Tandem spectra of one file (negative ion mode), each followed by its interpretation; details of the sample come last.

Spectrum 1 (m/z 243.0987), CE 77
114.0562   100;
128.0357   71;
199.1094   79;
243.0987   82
Composition C10H15N2O5-; not identified further. Confidence 0.98. Retention time: 12.1 min.
Fragment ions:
243.0987 = C10H15N2O5- (precursor)
199.1094 = C9H15N2O3-
128.0357 = C5H6NO3-
114.0562 = C5H8NO2-

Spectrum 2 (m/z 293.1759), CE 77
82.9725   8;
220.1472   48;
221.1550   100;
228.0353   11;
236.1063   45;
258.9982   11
Level 4: C17H25O4-. Retention time: 12.1 min.
Fragment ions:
236.1063 = C13H16O4-•
221.1550 = C14H21O2-
220.1472 = C14H20O2-•

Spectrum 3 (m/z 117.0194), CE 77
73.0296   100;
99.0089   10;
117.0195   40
C4H5O4-; most likely C4H6O4 as [M-H]-. No structure assigned. Confidence 0.99. Retention time: 12.1 min.
Fragment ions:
117.0195 = C4H5O4- (precursor)
99.0089 = C4H3O3-
73.0296 = C3H5O2-
Ranked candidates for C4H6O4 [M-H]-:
Succinic acid, O=C(O)CCC(=O)O: 36%
other: 64%

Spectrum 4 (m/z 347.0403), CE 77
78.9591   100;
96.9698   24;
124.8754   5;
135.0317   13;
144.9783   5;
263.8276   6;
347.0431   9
C10H13N4O8P, seen as [M-H]-; assigned to Inosine-5'-monophosphate, O=c1nc[nH]c2c1ncn2C1OC(COP(=O)(O)O)C(O)C1O. Confidence 0.90. Retention time: 12.2 min.
Fragment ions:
347.0431 = C10H12N4O8P- (precursor)
135.0317 = C5H3N4O-
96.9698 = H2O4P- dihydrogen phosphate
78.9591 = O3P- metaphosphate
Ranked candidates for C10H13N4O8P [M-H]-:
Inosine-5'-monophosphate, O=c1nc[nH]c2c1ncn2C1OC(COP(=O)(O)O)C(O)C1O: 90%
other: 10%

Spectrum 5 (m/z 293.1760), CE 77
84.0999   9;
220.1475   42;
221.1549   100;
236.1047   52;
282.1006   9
Composition C17H25O4-; not identified further. Class: Prenol lipids. Confidence 1.00. Retention time: 12.2 min.
Fragment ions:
236.1047 = C13H16O4-•
221.1549 = C14H21O2-
220.1475 = C14H20O2-•

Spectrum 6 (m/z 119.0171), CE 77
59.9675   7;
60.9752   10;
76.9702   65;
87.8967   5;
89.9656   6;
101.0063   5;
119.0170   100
Best ion formula, uncertain: C4H7O2S-. Confidence 0.51. Retention time: 12.2 min.
Fragment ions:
119.0170 = C4H7O2S- (precursor)
101.0063 = C4H5OS-
76.9702 = CHO2S-
60.9752 = CHOS-

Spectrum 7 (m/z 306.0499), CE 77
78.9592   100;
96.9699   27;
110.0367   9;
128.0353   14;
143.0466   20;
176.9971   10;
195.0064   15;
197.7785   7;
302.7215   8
Level 2: 2'-deoxycytidine 5'-monophosphate | C9H14N3O7P | [M-H]- | Nc1ccn(C2CC(O)C(COP(=O)(O)O)O2)c(=O)n1. Retention time: 12.1 min.
Fragment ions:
195.0064 = C5H8O6P-
110.0367 = C4H4N3O-
96.9699 = H2O4P- dihydrogen phosphate
78.9592 = O3P- metaphosphate

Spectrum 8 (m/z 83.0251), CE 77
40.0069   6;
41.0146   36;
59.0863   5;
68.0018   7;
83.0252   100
C3H3N2O-; most likely C3H4N2O as [M-H]-. No structure assigned. Confidence 0.99. Retention time: 12.1 min.
Fragment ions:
83.0252 = C3H3N2O- (precursor)
68.0018 = C2N2O-•
Ranked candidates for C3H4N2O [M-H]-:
N-cyanoacetamide, CC(=O)NC#N: 43%
other: 57%

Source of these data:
Species: Escherichia coli
Instrument: Thermo Orbitrap Exploris 240
Material: bacterial cell pellet
Time: 0 h
Strain: clinical isolate
Dose: 4x MIC
Data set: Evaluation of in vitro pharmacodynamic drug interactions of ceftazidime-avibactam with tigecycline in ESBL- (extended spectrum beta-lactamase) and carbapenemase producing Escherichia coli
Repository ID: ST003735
